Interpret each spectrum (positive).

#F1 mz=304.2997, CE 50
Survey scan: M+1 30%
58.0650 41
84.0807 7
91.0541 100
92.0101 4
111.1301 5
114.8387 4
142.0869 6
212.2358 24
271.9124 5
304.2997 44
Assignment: [M]+ of C21H38N: Benzododecinium, CCCCCCCCCCCC[N+](C)(C)Cc1ccccc1, or an isomer much like it. Likely class: Benzene and substituted derivatives. Confidence 0.96. RT = 11.9 min.
Assigned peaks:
- 58.0650 = C3H8N+
- 84.0807 = C5H10N+
- 91.0541 = C7H7+
- 304.2997 = precursor
Chance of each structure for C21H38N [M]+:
- 0.96 Benzododecinium, CCCCCCCCCCCC[N+](C)(C)Cc1ccccc1
- 0.04 none of these

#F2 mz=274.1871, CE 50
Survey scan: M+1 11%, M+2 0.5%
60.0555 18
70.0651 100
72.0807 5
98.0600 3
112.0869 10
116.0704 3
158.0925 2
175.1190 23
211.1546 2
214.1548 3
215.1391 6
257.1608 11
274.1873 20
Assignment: Likely formula C11H23N5O3 ([M+H]+, ion C11H24N5O3+). Likely class: Carboxylic acids and derivatives. Confidence 1.00. RT = 11.9 min.
Assigned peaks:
- 70.0651 = C4H8N+
- 72.0807 = C4H10N+
- 112.0869 = C5H10N3+
- 175.1190 = C6H15N4O2+ loss of C5H9NO
- 215.1391 = C10H19N2O3+ loss of CH5N3
- 257.1608 = C11H21N4O3+ loss of NH3
- 274.1873 = precursor
Chance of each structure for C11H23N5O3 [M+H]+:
- 0.16 Arg-Val, CC(C)C(NC(=O)C(N)CCCNC(=N)N)C(=O)O
- 0.84 none of these

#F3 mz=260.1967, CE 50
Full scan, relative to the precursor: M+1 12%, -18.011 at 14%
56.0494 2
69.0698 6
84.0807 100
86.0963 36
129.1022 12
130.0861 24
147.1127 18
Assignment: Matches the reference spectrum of H-Lys-Leu-OH. Formula C12H25N3O3, ion [M+H]+, structure CC(C)CC(NC(=O)C(N)CCCCN)C(=O)O. Alternative with the same formula: isoleucyl-lysine (CCC(C)C(N)C(=O)NC(CCCCN)C(=O)O). Belongs to Carboxylic acids and derivatives. RT = 11.9 min.
Assigned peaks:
- 56.0494 = C3H6N+
- 84.0807 = C5H10N+
- 86.0963 = C5H12N+
- 129.1022 = C6H13N2O+
- 130.0861 = C6H12NO2+
- 147.1127 = C6H15N2O2+

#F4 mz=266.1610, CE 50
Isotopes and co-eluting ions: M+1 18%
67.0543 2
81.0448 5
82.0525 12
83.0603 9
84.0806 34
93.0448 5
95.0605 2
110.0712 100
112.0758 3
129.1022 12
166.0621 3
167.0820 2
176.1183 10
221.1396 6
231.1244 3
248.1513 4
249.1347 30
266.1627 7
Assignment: Ion formula C12H20N5O2+; adduct and structure open. Likely class: Carboxylic acids and derivatives. Confidence 0.95. RT = 11.9 min.
Assigned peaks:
- 81.0448 = C4H5N2+
- 83.0603 = C4H7N2+
- 84.0806 = C5H10N+
- 93.0448 = C5H5N2+
- 110.0712 = C5H8N3+
- 129.1022 = C6H13N2O+
- 176.1183 = C10H14N3+ loss of C2H6N2O2
- 249.1347 = C12H17N4O2+ loss of NH3
- 266.1627 = precursor

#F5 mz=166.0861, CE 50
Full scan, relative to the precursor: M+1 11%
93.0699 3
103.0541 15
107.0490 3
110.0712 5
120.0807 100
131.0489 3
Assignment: [M+H]+, C9H11NO2, NC(Cc1ccccc1)C(=O)O, Phenylalanine [level 2]. Compound class: Organic acids and derivatives > Carboxylic acids and derivatives. RT = 11.9 min.
Assigned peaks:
- 93.0699 = C7H9+ loss of C2H3NO2
- 103.0541 = C8H7+ loss of CH5NO2
- 107.0490 = C7H7O+ loss of C2H5NO
- 120.0807 = C8H10N+ loss of CH2O2
- 131.0489 = C9H7O+ loss of H2O + NH3

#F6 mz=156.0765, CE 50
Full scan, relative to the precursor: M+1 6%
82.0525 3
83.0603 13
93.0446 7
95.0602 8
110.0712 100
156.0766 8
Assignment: histidine, C6H9N3O2, [M+H]+, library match (level 2). SMILES NC(Cc1cnc[nH]1)C(=O)O. (Carboxylic acids and derivatives). RT = 11.9 min.
Assigned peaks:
- 83.0603 = C4H7N2+ loss of C2H3NO2
- 93.0446 = C5H5N2+ loss of CH5NO2
- 95.0602 = C5H7N2+ loss of CH3NO2
- 110.0712 = C5H8N3+ histidine immonium
- 156.0766 = precursor

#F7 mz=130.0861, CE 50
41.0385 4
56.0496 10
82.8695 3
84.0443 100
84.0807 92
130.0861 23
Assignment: Likely formula C6H11NO2 ([M+H]+, ion C6H12NO2+). Likely class: Carboxylic acids and derivatives. Confidence 0.99. RT = 11.9 min.
Assigned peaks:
- 41.0385 = C3H5+ loss of C3H7NO2
- 56.0496 = C3H6N+ loss of C3H6O2
- 84.0443 = C4H6NO+ loss of C2H6O
- 84.0807 = C5H10N+ loss of CH2O2
- 130.0861 = precursor
Chance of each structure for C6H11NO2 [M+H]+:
- 0.35 Pipecolic acid, O=C(O)C1CCCCN1
- 0.65 none of these

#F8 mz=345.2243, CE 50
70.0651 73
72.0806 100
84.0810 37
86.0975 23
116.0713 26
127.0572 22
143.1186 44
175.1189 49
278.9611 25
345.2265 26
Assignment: Likely formula C14H28N6O4 ([M+H]+, ion C14H29N6O4+). Confidence 0.91. RT = 11.9 min.
Assigned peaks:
- 70.0651 = C4H8N+
- 72.0806 = C4H10N+
- 84.0810 = C5H10N+
- 116.0713 = C5H10NO2+
- 143.1186 = C7H15N2O+
- 175.1189 = C6H15N4O2+
- 345.2265 = precursor

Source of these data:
Source: Escherichia coli
Acquired on: Thermo Orbitrap Exploris 240
Dose: 4x MIC
Material: culture supernatant
Strain: clinical isolate
Time: 2 h
Study: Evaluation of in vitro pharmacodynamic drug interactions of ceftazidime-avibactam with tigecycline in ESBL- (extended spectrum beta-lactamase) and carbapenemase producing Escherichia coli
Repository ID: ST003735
